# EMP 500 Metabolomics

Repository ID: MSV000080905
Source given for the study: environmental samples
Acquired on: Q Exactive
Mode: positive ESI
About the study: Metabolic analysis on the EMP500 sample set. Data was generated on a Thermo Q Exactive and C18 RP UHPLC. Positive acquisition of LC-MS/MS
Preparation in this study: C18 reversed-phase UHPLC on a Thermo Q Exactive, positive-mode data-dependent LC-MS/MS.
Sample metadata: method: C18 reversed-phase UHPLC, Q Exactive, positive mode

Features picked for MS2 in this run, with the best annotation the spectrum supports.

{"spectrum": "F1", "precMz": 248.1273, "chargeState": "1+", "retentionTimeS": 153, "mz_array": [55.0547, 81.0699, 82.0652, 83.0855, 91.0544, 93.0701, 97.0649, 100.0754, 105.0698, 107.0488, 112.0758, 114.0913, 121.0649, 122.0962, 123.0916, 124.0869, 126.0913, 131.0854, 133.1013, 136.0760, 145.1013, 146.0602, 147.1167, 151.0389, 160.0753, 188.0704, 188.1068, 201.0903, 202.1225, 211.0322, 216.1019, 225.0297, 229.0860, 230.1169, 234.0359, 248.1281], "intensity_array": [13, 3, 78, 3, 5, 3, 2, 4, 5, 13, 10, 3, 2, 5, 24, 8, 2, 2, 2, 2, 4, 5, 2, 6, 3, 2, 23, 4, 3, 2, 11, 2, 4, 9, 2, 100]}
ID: Ion formula C14H18NO3+; adduct and structure open. Estimated probability 0.92.
Peak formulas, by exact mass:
- 55.0547 = C4H7+
- 82.0652 = C5H8N+
- 91.0544 = C7H7+
- 100.0754 = C5H10NO+
- 105.0698 = C8H9+
- 107.0488 = C7H7O+
- 112.0758 = C6H10NO+
- 122.0962 = C8H12N+
- 145.1013 = C11H13+
- 146.0602 = C9H8NO+
- 151.0389 = C8H7O3+ (C6H11N lost)
- 188.1068 = C12H14NO+ (C2H4O2 lost)
- 201.0903 = C13H13O2+ (CH5NO lost)
- 202.1225 = C13H16NO+ (CH2O2 lost)
- 216.1019 = C13H14NO2+ (CH4O lost)
- 230.1169 = C14H16NO2+ (H2O lost)
- 248.1281 = precursor
Chance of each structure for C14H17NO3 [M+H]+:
- 28% Securitinine, COC1CCN2C3C=CC4=CC(=O)OC4(C3)C2C1
- 4% COC(C(=O)OC(C#N)C(C)C)c1ccccc1
- 68% none of these

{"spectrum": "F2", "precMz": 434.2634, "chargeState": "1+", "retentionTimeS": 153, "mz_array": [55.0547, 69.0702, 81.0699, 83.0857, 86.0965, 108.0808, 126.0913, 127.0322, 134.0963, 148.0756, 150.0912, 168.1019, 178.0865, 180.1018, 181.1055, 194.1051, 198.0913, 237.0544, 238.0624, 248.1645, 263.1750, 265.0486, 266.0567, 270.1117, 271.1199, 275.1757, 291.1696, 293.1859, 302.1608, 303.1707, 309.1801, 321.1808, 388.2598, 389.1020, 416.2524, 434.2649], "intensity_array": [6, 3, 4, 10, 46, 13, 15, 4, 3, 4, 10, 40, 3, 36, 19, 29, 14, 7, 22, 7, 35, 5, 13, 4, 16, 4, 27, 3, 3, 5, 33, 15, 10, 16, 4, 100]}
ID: Ion formula C23H36N3O5+; adduct and structure open. Estimated probability 0.98.
Peak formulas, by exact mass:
- 55.0547 = C4H7+
- 69.0702 = C5H9+
- 81.0699 = C6H9+
- 83.0857 = C6H11+
- 86.0965 = C5H12N+
- 108.0808 = C7H10N+
- 126.0913 = C7H12NO+
- 134.0963 = C9H12N+
- 148.0756 = C9H10NO+
- 150.0912 = C9H12NO+
- 168.1019 = C9H14NO2+
- 178.0865 = C10H12NO2+
- 180.1018 = C10H14NO2+
- 194.1051 = C10H14N2O2+•
- 198.0913 = C13H12NO+
- 237.0544 = C15H9O3+
- 238.0624 = C15H10O3+•
- 248.1645 = C15H22NO2+
- 263.1750 = C15H23N2O2+
- 271.1199 = C16H17NO3+•
- 275.1757 = C16H23N2O2+
- 291.1696 = C16H23N2O3+
- 293.1859 = C16H25N2O3+
- 303.1707 = C17H23N2O3+
- 309.1801 = C16H25N2O4+
- 321.1808 = C17H25N2O4+
- 388.2598 = C22H34N3O3+ (CH2O2 lost)
- 416.2524 = C23H34N3O4+ (H2O lost)
- 434.2649 = precursor

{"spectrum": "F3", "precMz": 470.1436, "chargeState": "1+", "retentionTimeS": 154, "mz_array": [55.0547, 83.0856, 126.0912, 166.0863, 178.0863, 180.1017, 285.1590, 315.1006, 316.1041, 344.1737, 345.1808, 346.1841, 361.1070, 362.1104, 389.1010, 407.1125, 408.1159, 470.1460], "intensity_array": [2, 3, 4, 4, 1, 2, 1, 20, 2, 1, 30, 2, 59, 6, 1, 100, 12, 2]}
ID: Ion formula C24H24NO9+; adduct and structure open. Another ion of the same compound would help confirm this. Estimated probability 0.90.
Peak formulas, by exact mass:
- 315.1006 = C21H15O3+
- 361.1070 = C22H17O5+
- 407.1125 = C23H19O7+ (CH5NO2 lost)
- 470.1460 = precursor

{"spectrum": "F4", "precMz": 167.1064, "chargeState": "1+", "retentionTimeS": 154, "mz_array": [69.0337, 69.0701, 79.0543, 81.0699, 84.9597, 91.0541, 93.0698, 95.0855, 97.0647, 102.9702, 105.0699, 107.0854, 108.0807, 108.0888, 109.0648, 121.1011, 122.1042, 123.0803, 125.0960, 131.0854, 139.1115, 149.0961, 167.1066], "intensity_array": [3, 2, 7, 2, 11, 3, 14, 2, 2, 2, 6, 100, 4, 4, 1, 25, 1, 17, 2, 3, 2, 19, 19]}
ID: Ion formula C10H15O2+; adduct and structure open. Estimated probability 1.00.
Peak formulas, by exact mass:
- 79.0543 = C6H7+ (C4H8O2 lost)
- 93.0698 = C7H9+ (C3H6O2 lost)
- 105.0699 = C8H9+ (C2H6O2 lost)
- 107.0854 = C8H11+ (C2H4O2 lost)
- 121.1011 = C9H13+ (CH2O2 lost)
- 123.0803 = C8H11O+ (C2H4O lost)
- 149.0961 = C10H13O+ (H2O lost)
- 167.1066 = precursor

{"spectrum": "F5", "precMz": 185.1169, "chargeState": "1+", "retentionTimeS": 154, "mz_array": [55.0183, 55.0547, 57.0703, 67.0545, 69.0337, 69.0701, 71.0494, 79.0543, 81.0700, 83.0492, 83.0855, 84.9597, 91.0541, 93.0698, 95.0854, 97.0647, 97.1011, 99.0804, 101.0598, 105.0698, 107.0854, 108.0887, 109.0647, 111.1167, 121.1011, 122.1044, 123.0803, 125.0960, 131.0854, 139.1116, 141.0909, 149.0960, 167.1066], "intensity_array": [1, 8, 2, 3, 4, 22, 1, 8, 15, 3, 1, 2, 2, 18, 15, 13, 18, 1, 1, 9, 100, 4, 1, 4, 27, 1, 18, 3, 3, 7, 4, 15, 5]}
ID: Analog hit: 10-Methoxy-10-oxodecanoic acid | COC(=O)CCCCCCCCC(=O)O | [M+H-H2O]+ | delta -14.0157 | -CH2. (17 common, 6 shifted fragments) That gives C10H17O3+. The formula is firmer than the structure.
Peak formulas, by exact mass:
- 55.0183 = C3H3O+
- 55.0547 = C4H7+
- 57.0703 = C4H9+
- 67.0545 = C5H7+
- 69.0337 = C4H5O+
- 69.0701 = C5H9+
- 71.0494 = C4H7O+
- 79.0543 = C6H7+
- 81.0700 = C6H9+
- 83.0492 = C5H7O+
- 83.0855 = C6H11+
- 91.0541 = C7H7+ (C3H10O3 lost)
- 93.0698 = C7H9+ (C3H8O3 lost)
- 95.0854 = C7H11+ (C3H6O3 lost)
- 97.0647 = C6H9O+ (C4H8O2 lost)
- 97.1011 = C7H13+ (C3H4O3 lost)
- 105.0698 = C8H9+ (C2H8O3 lost)
- 107.0854 = C8H11+ (C2H6O3 lost)
- 111.1167 = C8H15+ (C2H2O3 lost)
- 121.1011 = C9H13+ (CH2O2 + H2O lost)
- 125.0960 = C8H13O+ (C2H4O2 lost)
- 131.0854 = C10H11+ (3 H2O lost)
- 139.1116 = C9H15O+ (CH2O2 lost)
- 149.0960 = C10H13O+ (2 H2O lost)

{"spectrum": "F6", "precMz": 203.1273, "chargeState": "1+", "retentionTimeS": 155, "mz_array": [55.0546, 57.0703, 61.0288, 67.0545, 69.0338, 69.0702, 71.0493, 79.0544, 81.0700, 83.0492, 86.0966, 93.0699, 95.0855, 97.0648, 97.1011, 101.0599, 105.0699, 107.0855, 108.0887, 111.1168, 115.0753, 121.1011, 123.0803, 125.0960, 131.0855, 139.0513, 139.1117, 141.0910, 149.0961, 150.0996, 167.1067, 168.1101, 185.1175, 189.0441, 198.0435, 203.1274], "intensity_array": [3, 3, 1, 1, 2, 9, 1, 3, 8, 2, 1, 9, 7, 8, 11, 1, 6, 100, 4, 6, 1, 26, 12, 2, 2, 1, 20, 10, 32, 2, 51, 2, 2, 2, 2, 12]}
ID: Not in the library, but it fragments like 10-Methoxy-10-oxodecanoic acid (COC(=O)CCCCCCCCC(=O)O) offset by -14.0157 = -CH2. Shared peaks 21, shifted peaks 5. Likely C10H18O4, observed as [M+H]+. The link is tentative.
Peak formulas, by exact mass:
- 55.0546 = C4H7+
- 57.0703 = C4H9+
- 67.0545 = C5H7+
- 69.0338 = C4H5O+
- 69.0702 = C5H9+
- 71.0493 = C4H7O+
- 79.0544 = C6H7+
- 81.0700 = C6H9+
- 83.0492 = C5H7O+
- 93.0699 = C7H9+
- 95.0855 = C7H11+
- 97.0648 = C6H9O+
- 97.1011 = C7H13+
- 101.0599 = C5H9O2+
- 105.0699 = C8H9+ (C2H10O4 lost)
- 107.0855 = C8H11+ (C2H8O4 lost)
- 111.1168 = C8H15+ (C2H4O4 lost)
- 115.0753 = C6H11O2+ (C4H8O2 lost)
- 121.1011 = C9H13+ (CH6O4 lost)
- 125.0960 = C8H13O+ (C2H6O3 lost)
- 131.0855 = C10H11+ (H8O4 lost)
- 139.1117 = C9H15O+ (CH2O2 + H2O lost)
- 149.0961 = C10H13O+ (3 H2O lost)
- 167.1067 = C10H15O2+ (2 H2O lost)
- 185.1175 = C10H17O3+ (H2O lost)
- 203.1274 = precursor

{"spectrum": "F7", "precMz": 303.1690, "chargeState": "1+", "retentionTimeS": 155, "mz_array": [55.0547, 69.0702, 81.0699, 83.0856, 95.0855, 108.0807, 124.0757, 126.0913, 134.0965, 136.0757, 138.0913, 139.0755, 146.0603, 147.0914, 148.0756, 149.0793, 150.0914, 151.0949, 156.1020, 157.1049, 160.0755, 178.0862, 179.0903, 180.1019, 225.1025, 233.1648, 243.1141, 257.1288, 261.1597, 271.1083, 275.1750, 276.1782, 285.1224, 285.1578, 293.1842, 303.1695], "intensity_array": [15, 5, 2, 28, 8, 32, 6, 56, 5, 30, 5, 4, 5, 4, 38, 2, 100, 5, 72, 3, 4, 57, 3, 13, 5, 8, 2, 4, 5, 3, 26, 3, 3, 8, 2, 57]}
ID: Ion formula C17H23N2O3+; adduct and structure open. Estimated probability 0.99.
Peak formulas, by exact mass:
- 55.0547 = C4H7+
- 69.0702 = C5H9+
- 83.0856 = C6H11+
- 95.0855 = C7H11+
- 108.0807 = C7H10N+
- 124.0757 = C7H10NO+
- 126.0913 = C7H12NO+
- 134.0965 = C9H12N+
- 136.0757 = C8H10NO+
- 138.0913 = C8H12NO+
- 139.0755 = C8H11O2+
- 146.0603 = C9H8NO+
- 147.0914 = C9H11N2+
- 148.0756 = C9H10NO+
- 150.0914 = C9H12NO+
- 156.1020 = C8H14NO2+
- 160.0755 = C10H10NO+
- 178.0862 = C10H12NO2+
- 180.1019 = C10H14NO2+
- 225.1025 = C14H13N2O+ (C3H10O2 lost)
- 233.1648 = C14H21N2O+ (C3H2O2 lost)
- 261.1597 = C15H21N2O2+ (C2H2O lost)
- 275.1750 = C16H23N2O2+ (CO lost)
- 303.1695 = precursor

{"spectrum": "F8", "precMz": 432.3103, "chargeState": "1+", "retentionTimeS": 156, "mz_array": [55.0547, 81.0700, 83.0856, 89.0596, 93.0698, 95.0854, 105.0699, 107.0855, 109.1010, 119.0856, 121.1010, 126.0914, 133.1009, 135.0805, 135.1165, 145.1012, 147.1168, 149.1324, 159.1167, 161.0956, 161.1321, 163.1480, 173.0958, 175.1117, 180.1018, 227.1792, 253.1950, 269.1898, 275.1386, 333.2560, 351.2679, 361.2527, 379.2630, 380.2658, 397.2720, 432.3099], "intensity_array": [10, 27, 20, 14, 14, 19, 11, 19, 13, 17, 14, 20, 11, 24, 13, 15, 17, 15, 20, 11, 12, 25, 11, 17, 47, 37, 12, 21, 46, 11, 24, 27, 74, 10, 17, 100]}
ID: Ion formula C26H42NO4+; adduct and structure open. Estimated probability 0.91.
Peak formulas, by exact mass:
- 55.0547 = C4H7+
- 81.0700 = C6H9+
- 83.0856 = C6H11+
- 93.0698 = C7H9+
- 95.0854 = C7H11+
- 105.0699 = C8H9+
- 107.0855 = C8H11+
- 109.1010 = C8H13+
- 119.0856 = C9H11+
- 121.1010 = C9H13+
- 133.1009 = C10H13+
- 135.0805 = C9H11O+
- 135.1165 = C10H15+
- 145.1012 = C11H13+
- 147.1168 = C11H15+
- 149.1324 = C11H17+
- 159.1167 = C12H15+
- 161.0956 = C11H13O+
- 161.1321 = C12H17+
- 163.1480 = C12H19+
- 173.0958 = C12H13O+
- 175.1117 = C12H15O+
- 180.1018 = C10H14NO2+
- 227.1792 = C17H23+
- 253.1950 = C19H25+
- 269.1898 = C19H25O+
- 333.2560 = C25H33+ (CH9NO4 lost)
- 351.2679 = C25H35O+ (CH7NO3 lost)
- 361.2527 = C26H33O+ (H9NO3 lost)
- 379.2630 = C26H35O2+ (2 H2O + NH3 lost)
- 397.2720 = C26H37O3+ (H2O + NH3 lost)
- 432.3099 = precursor

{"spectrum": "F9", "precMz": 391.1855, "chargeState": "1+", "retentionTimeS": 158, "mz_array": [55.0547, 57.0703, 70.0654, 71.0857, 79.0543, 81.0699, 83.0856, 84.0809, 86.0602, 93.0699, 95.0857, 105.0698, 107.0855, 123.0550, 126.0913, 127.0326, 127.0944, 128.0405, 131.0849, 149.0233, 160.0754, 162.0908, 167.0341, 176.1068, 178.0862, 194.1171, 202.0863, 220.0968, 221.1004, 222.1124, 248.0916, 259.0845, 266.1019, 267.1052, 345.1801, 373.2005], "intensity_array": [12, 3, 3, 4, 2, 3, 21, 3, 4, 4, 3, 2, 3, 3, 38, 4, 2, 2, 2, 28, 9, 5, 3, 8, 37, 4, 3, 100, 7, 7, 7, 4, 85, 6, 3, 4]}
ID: Tentative composition C20H27N2O6+. Estimated probability 0.79.
Peak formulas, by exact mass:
- 55.0547 = C4H7+
- 83.0856 = C6H11+
- 86.0602 = C4H8NO+
- 126.0913 = C7H12NO+
- 149.0233 = C8H5O3+
- 160.0754 = C10H10NO+
- 162.0908 = C10H12NO+
- 176.1068 = C11H14NO+
- 178.0862 = C10H12NO2+
- 220.0968 = C12H14NO3+
- 222.1124 = C12H16NO3+
- 248.0916 = C13H14NO4+
- 266.1019 = C13H16NO5+

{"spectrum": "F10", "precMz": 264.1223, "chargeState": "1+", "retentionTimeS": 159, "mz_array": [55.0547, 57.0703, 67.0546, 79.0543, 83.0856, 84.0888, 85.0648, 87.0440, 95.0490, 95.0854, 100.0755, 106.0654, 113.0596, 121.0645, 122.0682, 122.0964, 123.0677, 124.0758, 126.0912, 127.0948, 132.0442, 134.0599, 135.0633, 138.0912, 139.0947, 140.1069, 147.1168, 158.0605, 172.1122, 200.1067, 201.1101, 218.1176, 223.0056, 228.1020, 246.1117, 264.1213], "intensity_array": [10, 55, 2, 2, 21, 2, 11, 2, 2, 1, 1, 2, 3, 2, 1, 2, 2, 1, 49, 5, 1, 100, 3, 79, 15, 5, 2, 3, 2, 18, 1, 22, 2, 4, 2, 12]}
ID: Ion C14H18NO4+, likely [M+H]+ of C14H17NO4; structure open. Estimated probability 0.94.
Peak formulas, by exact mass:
- 55.0547 = C4H7+
- 57.0703 = C4H9+
- 83.0856 = C6H11+
- 85.0648 = C5H9O+
- 126.0912 = C7H12NO+
- 134.0599 = C8H8NO+
- 138.0912 = C8H12NO+
- 140.1069 = C8H14NO+
- 200.1067 = C13H14NO+ (CH2O2 + H2O lost)
- 218.1176 = C13H16NO2+ (CH2O2 lost)
- 264.1213 = precursor

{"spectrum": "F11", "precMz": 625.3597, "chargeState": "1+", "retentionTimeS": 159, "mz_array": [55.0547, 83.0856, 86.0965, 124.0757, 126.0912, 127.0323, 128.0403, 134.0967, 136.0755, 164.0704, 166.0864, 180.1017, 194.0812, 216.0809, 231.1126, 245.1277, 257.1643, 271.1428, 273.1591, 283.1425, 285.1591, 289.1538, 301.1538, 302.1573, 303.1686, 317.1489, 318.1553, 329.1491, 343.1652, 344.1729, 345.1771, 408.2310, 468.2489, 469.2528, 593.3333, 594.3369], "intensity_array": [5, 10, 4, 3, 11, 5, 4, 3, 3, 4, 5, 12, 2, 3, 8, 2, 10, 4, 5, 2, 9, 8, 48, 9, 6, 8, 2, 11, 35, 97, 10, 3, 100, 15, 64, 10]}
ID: Ion C34H49N4O7+, likely [M+H]+ of C34H48N4O7; structure open. Class: Tetrapyrroles and derivatives. Estimated probability 0.96.
Peak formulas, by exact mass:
- 55.0547 = C4H7+
- 83.0856 = C6H11+
- 126.0912 = C7H12NO+
- 164.0704 = C9H10NO2+
- 166.0864 = C9H12NO2+
- 180.1017 = C10H14NO2+
- 231.1126 = C13H15N2O2+
- 257.1643 = C16H21N2O+
- 273.1591 = C16H21N2O2+
- 285.1591 = C17H21N2O2+
- 289.1538 = C16H21N2O3+
- 301.1538 = C17H21N2O3+
- 317.1489 = C17H21N2O4+
- 329.1491 = C18H21N2O4+
- 343.1652 = C19H23N2O4+
- 344.1729 = C19H24N2O4+•
- 468.2489 = C26H34N3O5+
- 593.3333 = C33H45N4O6+ (CH4O lost)

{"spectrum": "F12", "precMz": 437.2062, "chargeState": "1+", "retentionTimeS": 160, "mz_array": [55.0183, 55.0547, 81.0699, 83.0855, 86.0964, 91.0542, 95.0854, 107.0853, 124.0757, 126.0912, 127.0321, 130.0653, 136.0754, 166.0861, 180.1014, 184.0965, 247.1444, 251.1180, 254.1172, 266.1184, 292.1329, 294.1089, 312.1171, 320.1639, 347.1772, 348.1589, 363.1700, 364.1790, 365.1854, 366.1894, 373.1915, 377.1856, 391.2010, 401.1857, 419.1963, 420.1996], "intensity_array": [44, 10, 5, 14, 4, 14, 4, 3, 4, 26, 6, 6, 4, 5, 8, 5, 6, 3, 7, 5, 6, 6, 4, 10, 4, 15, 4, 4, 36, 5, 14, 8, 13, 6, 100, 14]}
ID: Ion formula C25H29N2O5+; adduct and structure open. Estimated probability 0.99.
Peak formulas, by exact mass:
- 55.0183 = C3H3O+
- 55.0547 = C4H7+
- 81.0699 = C6H9+
- 83.0855 = C6H11+
- 86.0964 = C5H12N+
- 91.0542 = C7H7+
- 124.0757 = C7H10NO+
- 126.0912 = C7H12NO+
- 130.0653 = C9H8N+
- 136.0754 = C8H10NO+
- 166.0861 = C9H12NO2+
- 180.1014 = C10H14NO2+
- 184.0965 = C9H14NO3+
- 247.1444 = C14H19N2O2+
- 254.1172 = C16H16NO2+
- 266.1184 = C17H16NO2+
- 292.1329 = C19H18NO2+
- 320.1639 = C21H22NO2+
- 348.1589 = C22H22NO3+ (C3H7NO2 lost)
- 365.1854 = C22H25N2O3+ (C3H4O2 lost)
- 373.1915 = C24H25N2O2+ (CH2O2 + H2O lost)
- 377.1856 = C23H25N2O3+ (C2H4O2 lost)
- 391.2010 = C24H27N2O3+ (CH2O2 lost)
- 401.1857 = C25H25N2O3+ (2 H2O lost)
- 419.1963 = C25H27N2O4+ (H2O lost)

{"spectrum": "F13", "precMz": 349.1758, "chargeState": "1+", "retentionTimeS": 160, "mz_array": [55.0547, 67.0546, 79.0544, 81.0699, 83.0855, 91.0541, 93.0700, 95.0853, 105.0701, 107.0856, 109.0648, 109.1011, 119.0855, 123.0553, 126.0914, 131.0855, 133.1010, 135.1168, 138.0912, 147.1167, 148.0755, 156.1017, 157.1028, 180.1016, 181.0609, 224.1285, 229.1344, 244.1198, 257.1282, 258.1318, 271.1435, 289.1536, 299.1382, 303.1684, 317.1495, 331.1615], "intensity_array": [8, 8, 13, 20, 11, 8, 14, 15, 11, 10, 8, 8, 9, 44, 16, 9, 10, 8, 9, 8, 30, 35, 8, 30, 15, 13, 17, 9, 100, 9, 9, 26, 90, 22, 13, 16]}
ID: Tentative composition C18H25N2O5+. Estimated probability 0.89.
Peak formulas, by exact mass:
- 55.0547 = C4H7+
- 67.0546 = C5H7+
- 79.0544 = C6H7+
- 81.0699 = C6H9+
- 83.0855 = C6H11+
- 91.0541 = C7H7+
- 93.0700 = C7H9+
- 95.0853 = C7H11+
- 105.0701 = C8H9+
- 107.0856 = C8H11+
- 109.0648 = C7H9O+
- 109.1011 = C8H13+
- 119.0855 = C9H11+
- 123.0553 = C6H7N2O+
- 126.0914 = C7H12NO+
- 131.0855 = C10H11+
- 133.1010 = C10H13+
- 135.1168 = C10H15+
- 138.0912 = C8H12NO+
- 147.1167 = C11H15+
- 148.0755 = C9H10NO+
- 156.1017 = C8H14NO2+
- 180.1016 = C10H14NO2+
- 181.0609 = C8H9N2O3+
- 224.1285 = C12H18NO3+
- 229.1344 = C14H17N2O+
- 257.1282 = C15H17N2O2+ (C3H8O3 lost)
- 271.1435 = C16H19N2O2+ (C2H6O3 lost)
- 289.1536 = C16H21N2O3+ (C2H4O2 lost)
- 299.1382 = C17H19N2O3+ (CH6O2 lost)
- 317.1495 = C17H21N2O4+ (CH4O lost)

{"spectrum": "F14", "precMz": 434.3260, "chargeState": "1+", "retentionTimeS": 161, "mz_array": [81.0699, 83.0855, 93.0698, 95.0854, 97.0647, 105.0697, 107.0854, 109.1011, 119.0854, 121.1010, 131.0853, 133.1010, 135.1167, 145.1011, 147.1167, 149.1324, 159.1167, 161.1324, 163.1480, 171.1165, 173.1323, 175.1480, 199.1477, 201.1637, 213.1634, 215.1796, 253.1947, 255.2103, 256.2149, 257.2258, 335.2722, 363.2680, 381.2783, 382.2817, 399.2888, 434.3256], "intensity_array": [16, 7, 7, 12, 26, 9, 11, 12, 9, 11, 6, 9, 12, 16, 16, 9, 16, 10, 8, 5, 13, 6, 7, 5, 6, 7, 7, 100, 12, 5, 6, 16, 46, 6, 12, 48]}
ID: Ion formula C26H44NO4+; adduct and structure open. Class: Steroids and steroid derivatives. Estimated probability 0.99.
Peak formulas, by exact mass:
- 81.0699 = C6H9+
- 83.0855 = C6H11+
- 93.0698 = C7H9+
- 95.0854 = C7H11+
- 97.0647 = C6H9O+
- 105.0697 = C8H9+
- 107.0854 = C8H11+
- 109.1011 = C8H13+
- 119.0854 = C9H11+
- 121.1010 = C9H13+
- 131.0853 = C10H11+
- 133.1010 = C10H13+
- 135.1167 = C10H15+
- 145.1011 = C11H13+
- 147.1167 = C11H15+
- 149.1324 = C11H17+
- 159.1167 = C12H15+
- 161.1324 = C12H17+
- 163.1480 = C12H19+
- 171.1165 = C13H15+
- 173.1323 = C13H17+
- 175.1480 = C13H19+
- 199.1477 = C15H19+
- 201.1637 = C15H21+
- 213.1634 = C16H21+
- 215.1796 = C16H23+
- 255.2103 = C19H27+
- 257.2258 = C19H29+
- 335.2722 = C25H35+ (CH9NO4 lost)
- 363.2680 = C26H35O+ (H9NO3 lost)
- 381.2783 = C26H37O2+ (2 H2O + NH3 lost)
- 399.2888 = C26H39O3+ (H2O + NH3 lost)
- 434.3256 = precursor

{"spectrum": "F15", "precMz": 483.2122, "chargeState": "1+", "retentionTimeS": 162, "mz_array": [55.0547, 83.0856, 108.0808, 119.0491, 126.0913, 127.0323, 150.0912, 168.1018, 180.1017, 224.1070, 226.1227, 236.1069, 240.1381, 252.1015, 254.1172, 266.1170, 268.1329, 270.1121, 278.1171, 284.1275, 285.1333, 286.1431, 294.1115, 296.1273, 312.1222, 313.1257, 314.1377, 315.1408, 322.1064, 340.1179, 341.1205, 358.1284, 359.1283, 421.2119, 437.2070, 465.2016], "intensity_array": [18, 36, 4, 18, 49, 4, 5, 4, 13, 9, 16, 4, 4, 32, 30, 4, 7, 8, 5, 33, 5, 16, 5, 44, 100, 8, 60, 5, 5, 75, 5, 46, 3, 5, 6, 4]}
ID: Tentative composition C26H31N2O7+. Estimated probability 0.53.
Peak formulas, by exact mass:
- 55.0547 = C4H7+
- 83.0856 = C6H11+
- 108.0808 = C7H10N+
- 119.0491 = C8H7O+
- 126.0913 = C7H12NO+
- 150.0912 = C9H12NO+
- 168.1018 = C9H14NO2+
- 180.1017 = C10H14NO2+
- 224.1070 = C15H14NO+
- 226.1227 = C15H16NO+
- 236.1069 = C16H14NO+
- 252.1015 = C16H14NO2+
- 254.1172 = C16H16NO2+
- 268.1329 = C17H18NO2+
- 270.1121 = C16H16NO3+
- 278.1171 = C18H16NO2+
- 284.1275 = C17H18NO3+
- 286.1431 = C17H20NO3+
- 294.1115 = C18H16NO3+
- 296.1273 = C18H18NO3+
- 312.1222 = C18H18NO4+
- 314.1377 = C18H20NO4+
- 322.1064 = C19H16NO4+
- 340.1179 = C19H18NO5+
- 358.1284 = C19H20NO6+
- 421.2119 = C25H29N2O4+ (CH2O3 lost)
- 437.2070 = C25H29N2O5+ (CH2O2 lost)
- 465.2016 = C26H29N2O6+ (H2O lost)

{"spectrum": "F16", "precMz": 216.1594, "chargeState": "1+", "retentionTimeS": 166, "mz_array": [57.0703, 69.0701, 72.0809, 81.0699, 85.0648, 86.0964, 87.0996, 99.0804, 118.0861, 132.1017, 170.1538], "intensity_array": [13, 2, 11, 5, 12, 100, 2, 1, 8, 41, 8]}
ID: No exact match. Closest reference: Leu-C7:0, CCCCCCC(=O)NC(CC(C)C)C(=O)O ([M+H]+ 244.1907), shifted by -28.0313 (-C2H4). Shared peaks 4, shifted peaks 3. That gives C11H21NO3 ([M+H]+).
Peak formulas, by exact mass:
- 57.0703 = C4H9+
- 69.0701 = C5H9+
- 85.0648 = C5H9O+
- 86.0964 = C5H12N+
- 132.1017 = C6H14NO2+ (C5H8O lost)
- 170.1538 = C10H20NO+ (CH2O2 lost)

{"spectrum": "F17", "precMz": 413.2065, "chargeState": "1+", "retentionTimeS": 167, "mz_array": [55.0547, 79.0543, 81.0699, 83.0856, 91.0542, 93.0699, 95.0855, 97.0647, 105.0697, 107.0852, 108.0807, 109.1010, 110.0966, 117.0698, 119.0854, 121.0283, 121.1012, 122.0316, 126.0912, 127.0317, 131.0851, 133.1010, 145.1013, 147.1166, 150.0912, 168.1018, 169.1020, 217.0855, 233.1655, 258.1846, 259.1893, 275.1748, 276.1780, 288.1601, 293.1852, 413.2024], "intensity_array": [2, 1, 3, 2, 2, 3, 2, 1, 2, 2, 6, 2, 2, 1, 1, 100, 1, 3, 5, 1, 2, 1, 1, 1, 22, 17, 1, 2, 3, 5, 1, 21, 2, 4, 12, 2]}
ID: Ion formula C23H29N2O5+; adduct and structure open. Estimated probability 0.97.
Peak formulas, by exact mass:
- 108.0807 = C7H10N+
- 121.0283 = C7H5O2+
- 126.0912 = C7H12NO+
- 150.0912 = C9H12NO+
- 168.1018 = C9H14NO2+
- 258.1846 = C17H24NO+
- 275.1748 = C16H23N2O2+
- 288.1601 = C17H22NO3+
- 293.1852 = C16H25N2O3+
- 413.2024 = precursor

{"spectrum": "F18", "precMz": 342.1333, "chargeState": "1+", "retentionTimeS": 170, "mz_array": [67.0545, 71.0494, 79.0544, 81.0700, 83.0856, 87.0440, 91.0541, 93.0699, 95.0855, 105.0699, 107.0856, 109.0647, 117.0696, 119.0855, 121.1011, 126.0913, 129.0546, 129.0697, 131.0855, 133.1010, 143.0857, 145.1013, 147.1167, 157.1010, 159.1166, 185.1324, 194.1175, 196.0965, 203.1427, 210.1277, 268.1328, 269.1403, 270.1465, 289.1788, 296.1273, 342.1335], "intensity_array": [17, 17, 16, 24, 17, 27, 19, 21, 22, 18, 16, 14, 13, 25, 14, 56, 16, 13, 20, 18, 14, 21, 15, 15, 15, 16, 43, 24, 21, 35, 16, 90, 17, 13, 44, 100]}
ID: Tentative composition C19H20NO5+. Estimated probability 0.59.
Peak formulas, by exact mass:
- 67.0545 = C5H7+
- 71.0494 = C4H7O+
- 79.0544 = C6H7+
- 81.0700 = C6H9+
- 83.0856 = C6H11+
- 87.0440 = C4H7O2+
- 91.0541 = C7H7+
- 93.0699 = C7H9+
- 95.0855 = C7H11+
- 105.0699 = C8H9+
- 107.0856 = C8H11+
- 109.0647 = C7H9O+
- 117.0696 = C9H9+
- 119.0855 = C9H11+
- 121.1011 = C9H13+
- 126.0913 = C7H12NO+
- 129.0546 = C6H9O3+
- 129.0697 = C10H9+
- 131.0855 = C10H11+
- 133.1010 = C10H13+
- 143.0857 = C11H11+
- 145.1013 = C11H13+
- 147.1167 = C11H15+
- 157.1010 = C12H13+
- 159.1166 = C12H15+
- 185.1324 = C14H17+
- 194.1175 = C11H16NO2+
- 196.0965 = C10H14NO3+
- 210.1277 = C15H16N+
- 268.1328 = C17H18NO2+ (C2H2O3 lost)
- 269.1403 = C17H19NO2+•
- 296.1273 = C18H18NO3+ (CH2O2 lost)
- 342.1335 = precursor
